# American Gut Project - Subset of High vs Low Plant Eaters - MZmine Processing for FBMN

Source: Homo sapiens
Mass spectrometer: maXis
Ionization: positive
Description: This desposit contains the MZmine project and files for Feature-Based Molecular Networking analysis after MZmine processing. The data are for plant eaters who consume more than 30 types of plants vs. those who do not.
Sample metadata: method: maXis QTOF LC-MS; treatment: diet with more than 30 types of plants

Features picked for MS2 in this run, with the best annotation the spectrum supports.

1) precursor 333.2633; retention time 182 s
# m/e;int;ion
81.069;0.193;
95.085;0.183;C7H11+
109.101;0.103;C8H13+
121.100;0.052;C9H13+
123.116;0.097;C9H15+
137.132;0.057;C10H17+ (C8H20O5 lost)
139.111;0.054;C9H15O+ (C9H22O4 lost)
209.151;0.043;
260.165;0.050;
261.221;0.112;C18H29O+ (H8O4 lost)
279.231;1.000;C18H31O2+ (3 H2O lost)
280.234;0.172;
297.243;0.090;
313.253;0.047;
Annotation: Likely formula C18H36O5 ([M+H]+, ion C18H37O5+). Likely class: Fatty Acyls.

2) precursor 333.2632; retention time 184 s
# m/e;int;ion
79.053;0.088;C6H7+
81.069;0.186;C6H9+
93.070;0.111;C7H9+
95.085;0.186;C7H11+
107.084;0.061;
109.101;0.120;C8H13+
121.101;0.077;C9H13+
123.116;0.079;C9H15+
133.101;0.059;C10H13+
261.223;0.112;
279.231;1.000;C18H31O2+ (3 H2O lost)
280.235;0.174;
297.241;0.126;C18H33O3+ (2 H2O lost)
313.258;0.074;
Annotation: Likely formula C18H36O5 ([M+H]+, ion C18H37O5+). Likely class: Fatty Acyls.

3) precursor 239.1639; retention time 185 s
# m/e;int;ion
81.070;0.063;C6H9+ (C8H14O3 lost)
95.086;0.101;C7H11+ (C7H12O3 lost)
97.064;0.067;C6H9O+ (C8H14O2 lost)
109.064;0.064;C7H9O+ (C7H14O2 lost)
111.080;0.062;C7H11O+ (C7H12O2 lost)
119.086;0.071;C9H11+ (C5H12O3 lost)
123.078;0.090;
137.095;0.062;C9H13O+ (C5H10O2 lost)
175.148;0.117;C13H19+ (CH2O2 + H2O lost)
185.130;0.065;
193.158;0.176;C13H21O+ (CH2O2 lost)
221.153;1.000;C14H21O2+ (H2O lost)
222.155;0.070;
239.164;0.427;C14H23O3+ (precursor)
Annotation: The ion is C14H23O3+.

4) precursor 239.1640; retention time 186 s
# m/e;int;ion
81.069;0.074;C6H9+ (C8H14O3 lost)
95.085;0.155;C7H11+ (C7H12O3 lost)
111.079;0.106;C7H11O+ (C7H12O2 lost)
119.086;0.072;C9H11+ (C5H12O3 lost)
123.081;0.163;C8H11O+ (C6H12O2 lost)
133.100;0.073;C10H13+ (C4H10O3 lost)
137.096;0.100;C9H13O+ (C5H10O2 lost)
175.149;0.162;
185.133;0.110;C14H17+ (3 H2O lost)
193.160;0.152;
203.144;0.175;
221.154;1.000;C14H21O2+ (H2O lost)
222.156;0.063;
239.164;0.238;C14H23O3+ (precursor)
Annotation: The ion is C14H23O3+.

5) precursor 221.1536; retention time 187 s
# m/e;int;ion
83.085;0.085;C6H11+ (C8H10O2 lost)
95.085;0.138;C7H11+ (C7H10O2 lost)
105.070;0.139;C8H9+ (C6H12O2 lost)
119.084;0.093;
121.102;0.085;C9H13+ (C5H8O2 lost)
123.081;0.192;C8H11O+ (C6H10O lost)
129.071;0.091;
133.101;0.138;C10H13+ (C4H8O2 lost)
137.098;0.096;
175.148;0.269;C13H19+ (CH2O2 lost)
185.132;0.371;C14H17+ (2 H2O lost)
193.158;0.404;C13H21O+ (CO lost)
203.143;0.515;C14H19O+ (H2O lost)
221.153;1.000;C14H21O2+ (precursor)
Annotation: The ion is C14H21O2+. Co-elutes with 3, which gives this ion as a fragment: possibly formed in the source.

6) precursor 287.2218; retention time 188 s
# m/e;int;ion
81.069;0.256;C6H9+
93.069;0.236;C7H9+ (C9H22O4 lost)
95.085;1.000;C7H11+ (C9H20O4 lost)
97.064;0.197;C6H9O+ (C10H22O3 lost)
97.101;0.229;C7H13+ (C9H18O4 lost)
109.102;0.341;C8H13+ (C8H18O4 lost)
121.100;0.295;C9H13+ (C7H18O4 lost)
125.096;0.159;C8H13O+ (C8H18O3 lost)
151.114;0.212;
189.114;0.200;
217.196;0.157;
233.188;0.171;
251.199;0.935;C16H27O2+ (2 H2O lost)
269.206;0.171;
Annotation: The ion is C16H31O4+.

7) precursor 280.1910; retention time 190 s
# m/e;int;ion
81.069;0.036;C6H9+ (C10H17NO3 lost)
95.084;0.012;C7H11+ (C9H15NO3 lost)
123.083;0.013;
124.112;0.034;C8H14N+ (C8H12O3 lost)
152.107;0.026;C9H14NO+ (C7H12O2 lost)
164.106;0.016;C10H14NO+ (C6H12O2 lost)
170.115;0.018;
234.186;0.021;
244.170;0.017;C16H22NO+ (2 H2O lost)
252.164;0.015;
252.194;0.027;C15H26NO2+ (CO lost)
262.179;0.222;C16H24NO2+ (H2O lost)
263.179;0.035;
280.191;1.000;C16H26NO3+ (precursor)
Annotation: The ion is C16H26NO3+.
Candidates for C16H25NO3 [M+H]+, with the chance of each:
- sauroine, CC1CC(O)C2(O)CC(=O)C3CCCN4CCCC2C134: 0.07
- CC1CC(O)C23CCCN4CCCC42C(=O)CC3C1O: 0.04
- CC1CC23C4CCCN2CCCC3C(O)(CC4=O)C1O: 0.04
- Serratine, CC1(O)CC(O)C23CCCN4CCCC42C(=O)CC3C1: 0.03
- CC1CC2(O)C(O)C(=O)C3CCCN4CCCC2C34C1: 0.03
- other: 0.79

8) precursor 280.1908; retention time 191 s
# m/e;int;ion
79.053;0.035;C6H7+
81.069;0.032;C6H9+ (C10H17NO3 lost)
91.053;0.029;
93.069;0.032;C7H9+ (C9H17NO3 lost)
124.112;0.063;C8H14N+ (C8H12O3 lost)
135.082;0.027;
152.106;0.026;C9H14NO+ (C7H12O2 lost)
234.186;0.060;
244.171;0.051;
252.159;0.048;C14H22NO3+ (C2H4 lost)
252.198;0.056;
262.179;0.297;C16H24NO2+ (H2O lost)
263.184;0.032;
280.190;1.000;
Annotation: The ion is C16H26NO3+.
Candidates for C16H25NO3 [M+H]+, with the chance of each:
- CC1CC2CC(=O)C3(O)CCCN4CCCC23C4(O)C1: 0.08
- Serratine, CC1(O)CC(O)C23CCCN4CCCC42C(=O)CC3C1: 0.07
- CC1CC23C4CCCN2CCCC3C(O)(CC4=O)C1O: 0.04
- other: 0.81

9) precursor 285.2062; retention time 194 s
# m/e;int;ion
95.084;0.682;
107.085;0.202;C8H11+ (C8H18O4 lost)
109.100;0.208;
121.101;0.241;C9H13+ (C7H16O4 lost)
123.081;0.402;C8H11O+ (C8H18O3 lost)
125.095;0.476;C8H13O+ (C8H16O3 lost)
171.102;0.232;C9H15O3+ (C7H14O lost)
189.113;0.629;
193.157;0.272;C13H21O+ (C3H8O3 lost)
203.181;0.322;
221.191;0.208;
249.187;0.410;
250.184;0.225;
267.194;1.000;C16H27O3+ (H2O lost)
Annotation: The ion is C16H29O4+.

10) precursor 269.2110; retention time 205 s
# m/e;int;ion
79.053;0.070;
81.069;0.167;C6H9+ (C10H20O3 lost)
93.069;0.133;C7H9+ (C9H20O3 lost)
97.062;0.070;
109.100;0.199;
113.098;0.096;
121.102;0.244;C9H13+ (C7H16O3 lost)
135.107;0.077;
203.128;0.076;
205.196;0.068;
215.180;0.220;C16H23+ (3 H2O lost)
233.189;0.098;C16H25O+ (2 H2O lost)
251.200;1.000;C16H27O2+ (H2O lost)
269.213;0.115;C16H29O3+ (precursor)
Annotation: The ion is C16H29O3+.

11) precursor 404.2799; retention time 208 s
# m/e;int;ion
125.095;0.157;C8H13O+
145.101;0.185;C11H13+
159.117;0.110;C12H15+
199.148;0.117;C15H19+
322.253;1.000;C23H32N+ (CH6O4 lost)
323.255;0.216;
332.237;0.206;C24H30N+ (H8O4 lost)
340.264;0.160;C23H34NO+ (CH2O2 + H2O lost)
350.248;0.826;C24H32NO+ (3 H2O lost)
351.251;0.163;
368.258;1.000;C24H34NO2+ (2 H2O lost)
369.263;0.250;
386.269;0.486;C24H36NO3+ (H2O lost)
404.281;0.367;C24H38NO4+ (precursor)
Annotation: The ion is C24H38NO4+. Likely class: Steroids and steroid derivatives.

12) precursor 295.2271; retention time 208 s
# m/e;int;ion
91.055;0.155;C7H7+
93.069;0.283;C7H9+
99.080;0.994;C6H11O+ (C12H20O2 lost)
119.085;0.127;C9H11+ (C9H20O3 lost)
121.101;0.267;C9H13+ (C9H18O3 lost)
133.102;0.136;C10H13+ (C8H18O3 lost)
145.102;0.195;
151.112;1.000;C10H15O+ (C8H16O2 lost)
163.110;0.546;
179.140;0.147;
241.198;0.146;
248.202;0.146;
249.228;0.143;
277.218;0.243;
Annotation: The ion is C18H31O3+.

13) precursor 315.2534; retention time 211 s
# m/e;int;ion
81.069;0.502;C6H9+
95.086;0.375;C7H11+
97.101;0.175;C7H13+
107.086;0.152;C8H11+
109.100;0.301;C8H13+
123.117;0.198;C9H15+ (C9H20O4 lost)
137.131;0.163;
141.070;0.241;
149.133;0.166;
169.065;0.188;
229.089;0.210;
261.220;0.255;C18H29O+ (3 H2O lost)
279.231;1.000;C18H31O2+ (2 H2O lost)
297.246;0.180;
Annotation: The ion is C18H35O4+.

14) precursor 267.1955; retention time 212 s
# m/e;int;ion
81.069;0.045;C6H9+ (C10H18O3 lost)
91.053;0.042;
97.065;0.113;C6H9O+ (C10H18O2 lost)
109.100;0.050;C8H13+ (C8H14O3 lost)
119.085;0.048;C9H11+ (C7H16O3 lost)
121.101;0.088;C9H13+ (C7H14O3 lost)
123.079;0.063;C8H11O+ (C8H16O2 lost)
133.101;0.073;C10H13+ (C6H14O3 lost)
135.117;0.046;C10H15+ (C6H12O3 lost)
203.183;0.059;
221.190;0.147;C15H25O+ (CH2O2 lost)
249.185;1.000;C16H25O2+ (H2O lost)
250.189;0.126;
267.194;0.102;C16H27O3+ (precursor)
Annotation: The ion is C16H27O3+.

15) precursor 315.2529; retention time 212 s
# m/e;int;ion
79.054;0.213;C6H7+
81.069;0.682;C6H9+
91.055;0.268;
95.085;0.500;C7H11+
109.102;0.229;C8H13+
112.076;0.123;
123.116;0.231;C9H15+ (C9H20O4 lost)
137.133;0.110;
147.116;0.171;C11H15+ (C7H20O4 lost)
179.145;0.142;
229.083;0.186;
261.219;0.305;
279.231;1.000;C18H31O2+ (2 H2O lost)
297.240;0.151;C18H33O3+ (H2O lost)
Annotation: The ion is C18H35O4+.

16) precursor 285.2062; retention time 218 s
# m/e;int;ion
81.069;0.176;C6H9+
83.086;0.209;C6H11+
95.085;1.000;C7H11+ (C9H18O4 lost)
97.100;0.348;C7H13+ (C9H16O4 lost)
109.099;0.379;
123.079;0.340;
125.095;0.455;C8H13O+ (C8H16O3 lost)
171.103;0.309;
175.146;0.266;
189.111;0.928;C9H17O4+ (C7H12 lost)
193.161;0.312;
249.185;0.932;C16H25O2+ (2 H2O lost)
251.201;0.969;
267.192;0.200;
Annotation: The ion is C16H29O4+.

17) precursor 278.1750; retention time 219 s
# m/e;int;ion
124.076;0.166;C7H10NO+ (C9H14O2 lost)
134.096;0.055;C9H12N+ (C7H12O3 lost)
146.096;0.042;C10H12N+ (C6H12O3 lost)
150.091;0.064;C9H12NO+ (C7H12O2 lost)
152.071;0.048;C8H10NO2+ (C8H14O lost)
162.091;0.100;C10H12NO+ (C6H12O2 lost)
163.099;0.063;C10H13NO+•
172.112;0.058;C12H14N+ (C4H10O3 lost)
214.159;0.066;C15H20N+ (CH2O2 + H2O lost)
232.171;0.077;
242.154;0.079;C16H20NO+ (2 H2O lost)
260.164;0.504;C16H22NO2+ (H2O lost)
261.168;0.082;
278.175;1.000;C16H24NO3+ (precursor)
Annotation: Likely formula C16H23NO3 ([M+H]+, ion C16H24NO3+).

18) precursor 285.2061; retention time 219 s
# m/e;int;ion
81.069;0.282;C6H9+
83.086;0.317;C6H11+
95.085;0.650;C7H11+ (C9H18O4 lost)
97.101;0.175;C7H13+ (C9H16O4 lost)
109.100;0.150;C8H13+ (C8H16O4 lost)
123.080;0.307;C8H11O+ (C8H18O3 lost)
125.098;0.543;
171.102;0.294;
175.148;0.224;C13H19+ (C3H10O4 lost)
189.112;1.000;C9H17O4+ (C7H12 lost)
193.158;0.275;C13H21O+ (C3H8O3 lost)
249.185;0.792;C16H25O2+ (2 H2O lost)
251.200;0.405;
267.197;0.144;
Annotation: The ion is C16H29O4+.

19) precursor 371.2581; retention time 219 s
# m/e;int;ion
131.085;0.114;C10H11+
145.100;0.365;C11H13+
147.117;0.525;C11H15+
157.100;0.212;C12H13+
159.118;0.129;
197.134;0.135;
307.244;0.156;
324.256;0.251;
325.253;1.000;C23H33O+ (CH2O2 lost)
326.256;0.300;
335.235;0.193;C24H31O+ (2 H2O lost)
353.247;0.444;C24H33O2+ (H2O lost)
354.247;0.129;
371.258;0.850;C24H35O3+ (precursor)
Annotation: The ion is C24H35O3+. Likely class: Steroids and steroid derivatives.

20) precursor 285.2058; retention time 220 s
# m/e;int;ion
79.053;0.219;C6H7+
83.084;0.176;
95.085;0.630;C7H11+ (C9H18O4 lost)
97.102;0.226;C7H13+ (C9H16O4 lost)
107.084;0.168;
123.079;0.316;C8H11O+ (C8H18O3 lost)
125.095;0.564;C8H13O+ (C8H16O3 lost)
141.091;0.198;C8H13O2+ (C8H16O2 lost)
171.099;0.201;
175.148;0.375;C13H19+ (C3H10O4 lost)
177.128;0.197;
189.112;1.000;C9H17O4+ (C7H12 lost)
193.160;0.437;
249.183;0.750;C16H25O2+ (2 H2O lost)
Annotation: The ion is C16H29O4+.

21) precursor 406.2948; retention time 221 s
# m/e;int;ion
119.085;0.139;C9H11+
121.100;0.130;C9H13+
131.086;0.155;C10H11+
133.101;0.145;C10H13+
135.117;0.136;C10H15+
147.115;0.145;C11H15+
334.251;0.289;C24H32N+ (H8O4 lost)
352.263;0.492;C24H34NO+ (3 H2O lost)
353.261;0.115;
370.273;1.000;C24H36NO2+ (2 H2O lost)
371.278;0.263;
388.283;0.905;C24H38NO3+ (H2O lost)
389.293;0.166;C24H39NO3+•
406.293;0.532;C24H40NO4+ (precursor)
Annotation: The ion is C24H40NO4+. Likely class: Steroids and steroid derivatives.

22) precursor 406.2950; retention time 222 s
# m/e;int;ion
95.085;0.126;C7H11+
119.085;0.114;C9H11+
121.102;0.109;
133.101;0.116;C10H13+
135.117;0.122;C10H15+
147.116;0.107;C11H15+
334.253;0.163;C24H32N+ (H8O4 lost)
352.263;0.397;C24H34NO+ (3 H2O lost)
353.261;0.140;
370.274;0.902;C24H36NO2+ (2 H2O lost)
371.277;0.256;
388.284;1.000;C24H38NO3+ (H2O lost)
389.289;0.280;
406.295;0.404;C24H40NO4+ (precursor)
Annotation: The ion is C24H40NO4+. Likely class: Steroids and steroid derivatives.

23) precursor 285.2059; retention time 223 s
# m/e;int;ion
83.086;0.133;C6H11+
95.085;0.677;C7H11+ (C9H18O4 lost)
97.100;0.259;C7H13+ (C9H16O4 lost)
109.101;0.209;C8H13+ (C8H16O4 lost)
123.079;0.249;C8H11O+ (C8H18O3 lost)
125.095;0.485;C8H13O+ (C8H16O3 lost)
141.092;0.143;
171.100;0.303;C9H15O3+ (C7H14O lost)
175.147;0.299;C13H19+ (C3H10O4 lost)
189.112;1.000;C9H17O4+ (C7H12 lost)
193.158;0.350;C13H21O+ (C3H8O3 lost)
201.055;0.314;
249.184;0.723;C16H25O2+ (2 H2O lost)
267.197;0.155;
Annotation: The ion is C16H29O4+.

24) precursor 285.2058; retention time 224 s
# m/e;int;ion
95.085;0.514;C7H11+ (C9H18O4 lost)
97.101;0.285;C7H13+ (C9H16O4 lost)
107.085;0.127;C8H11+ (C8H18O4 lost)
109.100;0.145;C8H13+ (C8H16O4 lost)
123.080;0.349;C8H11O+ (C8H18O3 lost)
125.096;0.535;C8H13O+ (C8H16O3 lost)
141.091;0.119;C8H13O2+ (C8H16O2 lost)
171.101;0.366;C9H15O3+ (C7H14O lost)
175.148;0.298;C13H19+ (C3H10O4 lost)
189.112;1.000;C9H17O4+ (C7H12 lost)
193.158;0.490;C13H21O+ (C3H8O3 lost)
203.178;0.155;C15H23+ (CH6O4 lost)
249.184;0.683;C16H25O2+ (2 H2O lost)
267.195;0.145;C16H27O3+ (H2O lost)
Annotation: The ion is C16H29O4+.

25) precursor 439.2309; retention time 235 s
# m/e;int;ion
95.088;0.057;
107.085;0.054;C8H11+
121.100;0.039;C9H13+
135.118;0.043;
177.162;0.045;C13H21+
268.267;0.059;
299.259;0.409;C18H35O3+ (C3HNaO5 lost)
319.187;0.062;C17H28NaO4+ (C4H8O4 lost)
379.210;0.263;C21H31O6+ (H5NaO2 lost)
380.218;0.060;
400.327;0.044;
401.341;0.062;
437.250;0.111;
439.230;1.000;C21H36NaO8+ (precursor)
Annotation: Likely formula C21H36O8 ([M+Na]+, ion C21H36NaO8+).

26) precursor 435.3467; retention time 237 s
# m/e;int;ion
79.053;0.194;C6H7+
81.069;0.182;C6H9+
95.085;0.186;C7H11+
107.085;0.182;C8H11+
109.099;0.158;
121.102;0.175;
147.044;0.303;C9H7O2+
159.116;0.164;C12H15+
177.164;0.301;C13H21+
297.206;0.211;C17H29O4+ (C10H18 lost)
381.319;0.375;
399.323;1.000;C27H43O2+ (2 H2O lost)
400.328;0.302;
417.336;0.202;C27H45O3+ (H2O lost)
Annotation: The ion is C27H47O4+. Likely class: Steroids and steroid derivatives.

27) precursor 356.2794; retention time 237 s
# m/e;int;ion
81.069;0.014;
83.085;0.047;C6H11+
85.028;0.182;C4H5O2+
95.085;0.028;C7H11+
97.100;0.035;
107.085;0.013;C8H11+
111.116;0.019;C8H15+
121.101;0.033;C9H13+
144.101;0.023;C7H14NO2+
177.164;0.075;C13H21+ (C7H17NO4 lost)
195.175;0.051;
236.238;0.024;C16H30N+ (C4H8O4 lost)
297.206;0.168;C17H29O4+ (C3H9N lost)
356.278;1.000;C20H38NO4+ (precursor)
Annotation: CAR 13:1, C20H37NO4, [M+H]+; acylcarnitine by its class-specific fragments. The chain is known only by its carbons and double bonds.

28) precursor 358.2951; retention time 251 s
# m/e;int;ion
85.028;0.342;C4H5O2+
85.101;0.012;
86.032;0.013;
129.102;0.013;
144.101;0.014;C7H14NO2+
197.190;0.024;C13H25O+ (C7H15NO3 lost)
299.222;0.136;C17H31O4+ (C3H9N lost)
300.224;0.025;
358.295;1.000;C20H40NO4+ (precursor)
Annotation: [M+H]+ of CAR 13:0, C20H39NO4 (rule-based lipid annotation).

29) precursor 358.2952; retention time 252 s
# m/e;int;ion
85.028;0.362;C4H5O2+
197.190;0.014;
299.221;0.130;C17H31O4+ (C3H9N lost)
300.226;0.024;
358.295;1.000;C20H40NO4+ (precursor)
Annotation: Level 3: CAR 13:0 | C20H39NO4 | [M+H]+. The spectrum gives chain length, not branching or attachment site.

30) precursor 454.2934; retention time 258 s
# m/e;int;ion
85.101;0.038;
216.062;0.054;C5H15NO6P+
282.278;0.093;C18H36NO+ (C3H9O6P lost)
313.275;1.000;
314.279;0.125;
393.238;0.059;C19H38O6P+ (C2H7NO lost)
436.280;0.041;C21H43NO6P+ (H2O lost)
454.294;0.114;C21H45NO7P+ (precursor)
Annotation: LPE 16:0, C21H44NO7P, [M+H]+; lysophosphatidylethanolamine by its class-specific fragments.

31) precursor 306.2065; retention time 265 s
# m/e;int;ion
131.075;0.040;
134.099;0.038;
136.110;0.039;
149.119;0.038;
152.108;0.115;
160.113;0.040;
178.123;0.051;C11H16NO+ (C7H12O2 lost)
190.122;0.166;C12H16NO+ (C6H12O2 lost)
252.175;0.053;
260.200;0.120;C17H26NO+ (CH2O2 lost)
270.187;0.077;
288.196;0.466;C18H26NO2+ (H2O lost)
289.198;0.081;
306.206;1.000;C18H28NO3+ (precursor)
Annotation: The ion is C18H28NO3+.

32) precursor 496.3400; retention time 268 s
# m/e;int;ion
86.096;0.058;C5H12N+
104.106;0.371;C5H14NO+
105.110;0.019;
124.999;0.094;C2H6O4P+
184.073;0.624;C5H15NO4P+
185.076;0.037;
258.109;0.020;
478.329;0.080;C24H49NO6P+ (H2O lost)
496.339;1.000;C24H51NO7P+ (precursor)
Annotation: Fragments are those of a lysophosphatidylcholine. Mass fits LPC 16:0, C24H50NO7P, as [M+H]+.

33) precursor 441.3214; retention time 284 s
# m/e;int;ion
85.100;0.365;C6H13+
89.059;0.919;
121.065;0.934;C8H9O+
133.085;0.742;
165.091;0.500;C10H13O2+
177.111;0.195;
183.040;0.219;
209.119;0.308;
247.205;0.346;C17H27O+ (C8H18O5 lost)
291.231;0.593;C19H31O2+ (C6H14O4 lost)
313.273;0.223;C19H37O3+ (C6H8O3 lost)
315.180;1.000;C16H27O6+ (C9H18 lost)
316.188;0.202;
439.263;0.419;
Annotation: Likely formula C25H44O6 ([M+H]+, ion C25H45O6+). Likely class: Benzene and substituted derivatives.
Candidates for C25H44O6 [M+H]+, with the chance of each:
- CCCCCCC(C)(C)c1ccc(OCCOCCOCCOCCOCCO)cc1: 0.23
- CCCCCCCCCc1ccc(OCCOCCOCCOCCOCCO)cc1: 0.22
- other: 0.55
